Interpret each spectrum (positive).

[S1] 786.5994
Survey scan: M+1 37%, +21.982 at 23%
strong (>30%): 184.0729 [C5H15NO4P+]
weak (<5%): 86.0968 606.6178 [C40H80NO2+] 786.6006 [C44H85NO8P+ precursor]
Result: The ion is C44H85NO8P+. Likely class: Glycerophospholipids. Retention 12.7 min. CE 25.

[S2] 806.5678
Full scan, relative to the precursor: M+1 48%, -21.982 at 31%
strong (>30%): 184.0730 [C5H15NO4P+]
weak (<5%): 86.0968 [C5H12N+] 124.9998 806.5787 [C46H81NO8P+ precursor]
Result: [M+H]+ of PC 38:6, C46H80NO8P. Retention 12.7 min. CE 25.

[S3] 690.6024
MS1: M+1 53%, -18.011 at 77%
strong (>30%): 95.0858 [C7H11+] 315.2671 339.2886 [C21H39O3+] 341.3043 [C21H41O3+] 389.3040 391.3193 655.5660 [C43H75O4+ (H2O + NH3 lost)]
medium (5-30%): 81.0703 [C6H9+] 121.1011 [C9H13+] 395.3513 [C25H47O3+]
Result: Lipid: DG 40:4 (C43H76O5, [M+NH4]+). Retention 12.7 min. CE 25.

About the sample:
Acquired on: Thermo Q Exactive Plus Orbitrap
Run type: pooled QC
Method: positive mode, reversed phase C18
This injection: chromatography: Reversed phase; ACQUITY UPLC CSH C18 (100 x 2.1mm,1.7um); material: Liver
Project: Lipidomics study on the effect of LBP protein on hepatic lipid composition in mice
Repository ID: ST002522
